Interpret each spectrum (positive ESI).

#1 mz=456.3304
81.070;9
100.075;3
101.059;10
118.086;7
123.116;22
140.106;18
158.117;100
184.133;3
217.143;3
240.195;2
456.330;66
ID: Ion formula probably C25H46NO6+. Retention 3.7 min.
Fragment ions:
  m/z 456.330 C25H46NO6+ precursor
  m/z 158.117 C8H16NO2+
  m/z 140.106 C8H14NO+
  m/z 123.116 C9H15+
  m/z 118.086 C5H12NO2+
  m/z 101.059 C5H9O2+
  m/z 81.070 C6H9+

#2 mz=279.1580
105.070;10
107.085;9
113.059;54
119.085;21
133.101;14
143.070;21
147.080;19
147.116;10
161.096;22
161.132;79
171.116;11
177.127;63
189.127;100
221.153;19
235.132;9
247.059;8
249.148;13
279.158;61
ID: Ion formula C16H23O4+; adduct and structure open. Retention 3.4 min.
Fragment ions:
  m/z 279.158 C16H23O4+ precursor
  m/z 249.148 C15H21O3+
  m/z 235.132 C14H19O3+
  m/z 221.153 C14H21O2+
  m/z 189.127 C13H17O+
  m/z 177.127 C12H17O+
  m/z 171.116 C13H15+
  m/z 161.132 C12H17+
  m/z 161.096 C11H13O+
  m/z 147.116 C11H15+
  m/z 147.080 C10H11O+
  m/z 143.070 C7H11O3+
  m/z 133.101 C10H13+
  m/z 119.085 C9H11+
  m/z 113.059 C6H9O2+
  m/z 107.085 C8H11+
  m/z 105.070 C8H9+

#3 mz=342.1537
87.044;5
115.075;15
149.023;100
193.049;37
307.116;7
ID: Ion C16H24NO7+, likely [M+NH4]+ of C16H20O7; structure open. Retention 3.5 min.
Fragment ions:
  m/z 307.116 C16H19O6+
  m/z 193.049 C10H9O4+
  m/z 149.023 C8H5O3+
  m/z 115.075 C6H11O2+
  m/z 87.044 C4H7O2+
Ranked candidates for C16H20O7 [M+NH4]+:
  O=C1OCCOCCOCCOCCOC(=O)c2cccc1c2 (0.35)
  C=COCCOCCOCCOC(=O)c1ccccc1C(=O)O (in silico) (0.03)
  other (0.62)

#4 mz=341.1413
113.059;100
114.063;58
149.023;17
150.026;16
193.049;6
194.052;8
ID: Unassigned. Retention 3.5 min.

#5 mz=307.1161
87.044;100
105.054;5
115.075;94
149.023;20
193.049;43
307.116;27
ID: Ion formula C16H19O6+; adduct and structure open. Retention 3.5 min.
Fragment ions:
  m/z 307.116 C16H19O6+ precursor
  m/z 193.049 C10H9O4+
  m/z 149.023 C8H5O3+
  m/z 115.075 C6H11O2+
  m/z 105.054 C4H9O3+
  m/z 87.044 C4H7O2+

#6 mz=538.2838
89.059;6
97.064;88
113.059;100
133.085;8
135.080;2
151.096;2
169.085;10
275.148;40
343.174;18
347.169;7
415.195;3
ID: Ion C24H44NO12+, likely [M+NH4]+ of C24H40O12; structure open. Retention 3.5 min.
Fragment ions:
  m/z 347.169 C16H27O8+
  m/z 343.174 C17H27O7+
  m/z 275.148 C13H23O6+
  m/z 169.085 C9H13O3+
  m/z 133.085 C6H13O3+
  m/z 113.059 C6H9O2+
  m/z 97.064 C6H9O+
  m/z 89.059 C4H9O2+

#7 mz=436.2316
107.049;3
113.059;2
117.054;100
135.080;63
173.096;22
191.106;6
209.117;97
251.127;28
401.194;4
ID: Ion C23H34NO7+, likely [M+NH4]+ of C23H30O7; structure open. Likely class: Benzene and substituted derivatives. Retention 3.6 min.
Fragment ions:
  m/z 251.127 C14H19O4+
  m/z 209.117 C12H17O3+
  m/z 191.106 C12H15O2+
  m/z 173.096 C12H13O+
  m/z 135.080 C9H11O+
  m/z 117.054 C5H9O3+
Ranked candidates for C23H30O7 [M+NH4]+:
  CC(=O)OCC(O)COc1ccc(C(C)(C)c2ccc(OCC(O)CO)cc2)cc1 (in silico) (0.20)
  CC(=O)OC(CO)COc1ccc(C(C)(C)c2ccc(OCC(O)CO)cc2)cc1 (in silico) (0.04)
  other (0.76)

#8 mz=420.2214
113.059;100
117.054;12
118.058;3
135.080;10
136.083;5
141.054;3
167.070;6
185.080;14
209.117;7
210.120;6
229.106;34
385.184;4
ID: Ion C19H34NO9+, likely [M+NH4]+ of C19H30O9; structure open. Retention 3.6 min.
Fragment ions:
  m/z 229.106 C11H17O5+
  m/z 209.117 C12H17O3+
  m/z 185.080 C9H13O4+
  m/z 167.070 C9H11O3+
  m/z 135.080 C9H11O+
  m/z 117.054 C5H9O3+
  m/z 113.059 C6H9O2+

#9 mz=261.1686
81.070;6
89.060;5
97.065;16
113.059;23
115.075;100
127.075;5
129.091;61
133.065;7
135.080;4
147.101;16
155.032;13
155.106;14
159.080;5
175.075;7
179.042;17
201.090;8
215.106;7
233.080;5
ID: Ion C13H25O5+, likely [M+H]+ of C13H24O5; structure open. Retention 3.4 min.
Fragment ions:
  m/z 159.080 C11H11O+
  m/z 155.106 C9H15O2+
  m/z 147.101 C7H15O3+
  m/z 135.080 C9H11O+
  m/z 133.065 C9H9O+
  m/z 129.091 C7H13O2+
  m/z 127.075 C7H11O2+
  m/z 115.075 C6H11O2+
  m/z 113.059 C6H9O2+
  m/z 97.065 C6H9O+
  m/z 89.060 C4H9O2+
  m/z 81.070 C6H9+
Ranked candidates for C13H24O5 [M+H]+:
  COC1CCC(OC2CCC(O)C(C)O2)C(C)O1 (0.05)
  5-(5-hydroxy-6-methyloxan-2-yl)oxy-2,6-dimethyloxan-2-ol, CC1OC(OC2CCC(C)(O)OC2C)CCC1O (0.04)
  6-(7-hydroxyheptanoyloxy)hexanoic acid, O=C(O)CCCCCOC(=O)CCCCCCO (0.03)
  other (0.88)

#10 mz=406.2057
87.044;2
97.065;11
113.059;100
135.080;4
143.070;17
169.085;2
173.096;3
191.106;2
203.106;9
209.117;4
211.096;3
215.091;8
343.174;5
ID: Ion C18H32NO9+, likely [M+NH4]+ of C18H28O9; structure open. Retention 3.4 min.
Fragment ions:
  m/z 343.174 C17H27O7+
  m/z 215.091 C10H15O5+
  m/z 209.117 C12H17O3+
  m/z 203.106 C13H15O2+
  m/z 143.070 C7H11O3+
  m/z 135.080 C9H11O+
  m/z 113.059 C6H9O2+
  m/z 97.065 C6H9O+

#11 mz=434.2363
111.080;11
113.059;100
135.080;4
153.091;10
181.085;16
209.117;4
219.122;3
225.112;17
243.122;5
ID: Ion C20H36NO9+, likely [M+NH4]+ of C20H32O9; structure open. Retention 3.5 min.
Fragment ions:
  m/z 243.122 C12H19O5+
  m/z 225.112 C12H17O4+
  m/z 209.117 C12H17O3+
  m/z 181.085 C10H13O3+
  m/z 153.091 C9H13O2+
  m/z 113.059 C6H9O2+
  m/z 111.080 C7H11O+

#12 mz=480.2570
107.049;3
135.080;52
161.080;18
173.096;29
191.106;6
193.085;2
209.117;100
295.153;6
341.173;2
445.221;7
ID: Ion C25H38NO8+, likely [M+NH4]+ of C25H34O8; structure open. Retention 3.5 min.
Fragment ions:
  m/z 445.221 C25H33O7+
  m/z 295.153 C16H23O5+
  m/z 209.117 C12H17O3+
  m/z 191.106 C12H15O2+
  m/z 173.096 C12H13O+
  m/z 161.080 C7H13O4+
  m/z 135.080 C9H11O+

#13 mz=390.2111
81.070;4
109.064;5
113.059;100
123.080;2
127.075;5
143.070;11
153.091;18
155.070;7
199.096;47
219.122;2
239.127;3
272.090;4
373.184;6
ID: Ion C18H32NO8+, likely [M+NH4]+ of C18H28O8; structure open. Retention 3.6 min.
Fragment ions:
  m/z 373.184 C18H29O8+
  m/z 199.096 C10H15O4+
  m/z 155.070 C8H11O3+
  m/z 153.091 C9H13O2+
  m/z 143.070 C7H11O3+
  m/z 127.075 C7H11O2+
  m/z 113.059 C6H9O2+
  m/z 109.064 C7H9O+
  m/z 81.070 C6H9+
Ranked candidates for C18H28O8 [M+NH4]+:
  C=C(C)C(=O)OCCOCCOCCOC(=O)C1CCCCC1C(=O)O (in silico) (0.08)
  C=C(C)C(=O)OCCOCCOCCOC(=O)C1CCC(C(=O)O)CC1 (in silico) (0.08)
  other (0.84)

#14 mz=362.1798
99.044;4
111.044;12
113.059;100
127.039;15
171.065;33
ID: Ion C16H28NO8+, likely [M+NH4]+ of C16H24O8; structure open. Likely class: Carboxylic acids and derivatives. Retention 3.7 min.
Fragment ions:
  m/z 171.065 C8H11O4+
  m/z 127.039 C6H7O3+
  m/z 113.059 C6H9O2+
  m/z 111.044 C6H7O2+

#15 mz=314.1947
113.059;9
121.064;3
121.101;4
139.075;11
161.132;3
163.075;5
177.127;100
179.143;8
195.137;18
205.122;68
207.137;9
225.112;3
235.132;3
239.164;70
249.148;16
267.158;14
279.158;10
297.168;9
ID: Ion formula probably C16H28NO5+. Retention 3.5 min.
Fragment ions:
  m/z 297.168 C16H25O5+
  m/z 279.158 C16H23O4+
  m/z 267.158 C15H23O4+
  m/z 249.148 C15H21O3+
  m/z 239.164 C14H23O3+
  m/z 207.137 C13H19O2+
  m/z 205.122 C13H17O2+
  m/z 195.137 C12H19O2+
  m/z 179.143 C12H19O+
  m/z 177.127 C12H17O+
  m/z 163.075 C10H11O2+
  m/z 139.075 C8H11O2+
  m/z 113.059 C6H9O2+

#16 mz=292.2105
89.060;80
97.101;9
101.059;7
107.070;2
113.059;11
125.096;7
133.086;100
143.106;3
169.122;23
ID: Ion formula probably C14H30NO5+. Retention 3.6 min.
Fragment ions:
  m/z 133.086 C6H13O3+
  m/z 125.096 C8H13O+
  m/z 113.059 C6H9O2+
  m/z 101.059 C5H9O2+
  m/z 97.101 C7H13+
  m/z 89.060 C4H9O2+

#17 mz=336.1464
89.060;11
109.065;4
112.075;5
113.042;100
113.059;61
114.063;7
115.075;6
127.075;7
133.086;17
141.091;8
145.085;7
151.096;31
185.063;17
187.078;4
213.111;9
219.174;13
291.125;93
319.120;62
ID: Ion formula probably C14H26NO6S+. Retention 3.4 min.
Fragment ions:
  m/z 319.120 C14H23O6S+
  m/z 291.125 C13H23O5S+
  m/z 213.111 C11H17O4+
  m/z 187.078 C9H15O2S+
  m/z 185.063 C9H13O2S+
  m/z 151.096 C6H15O4+
  m/z 145.085 C7H13O3+
  m/z 141.091 C8H13O2+
  m/z 133.086 C6H13O3+
  m/z 127.075 C7H11O2+
  m/z 115.075 C6H11O2+
  m/z 113.059 C6H9O2+
  m/z 113.042 C6H9S+
  m/z 89.060 C4H9O2+

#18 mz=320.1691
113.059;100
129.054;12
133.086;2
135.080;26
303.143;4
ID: Ion formula C14H26NO7+; adduct and structure open. Retention 3.4 min.
Fragment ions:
  m/z 303.143 C14H23O7+
  m/z 135.080 C9H11O+
  m/z 129.054 C6H9O3+
  m/z 113.059 C6H9O2+

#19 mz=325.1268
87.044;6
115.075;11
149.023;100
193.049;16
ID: Ion formula C16H21O7+; adduct and structure open. Retention 3.5 min.
Fragment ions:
  m/z 193.049 C10H9O4+
  m/z 149.023 C8H5O3+
  m/z 115.075 C6H11O2+
  m/z 87.044 C4H7O2+
Ranked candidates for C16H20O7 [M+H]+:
  O=C1OCCOCCOCCOCCOC(=O)c2cccc1c2 (0.46)
  2-(5-carboxy-2-ethyl-4-hydroxypentoxy)carbonylbenzoic acid, CCC(COC(=O)c1ccccc1C(=O)O)CC(O)CC(=O)O (0.04)
  other (0.50)

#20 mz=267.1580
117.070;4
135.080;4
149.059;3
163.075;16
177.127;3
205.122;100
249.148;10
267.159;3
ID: Ion formula C15H23O4+; adduct and structure open. Retention 3.5 min.
Fragment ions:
  m/z 267.159 C15H23O4+ precursor
  m/z 249.148 C15H21O3+
  m/z 205.122 C13H17O2+
  m/z 163.075 C10H11O2+
  m/z 117.070 C9H9+

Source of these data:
Organism: Homo sapiens
Acquired on: Q Exactive
Run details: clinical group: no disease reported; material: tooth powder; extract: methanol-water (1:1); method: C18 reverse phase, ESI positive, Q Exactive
Title: phase2 1000 teeth
Repository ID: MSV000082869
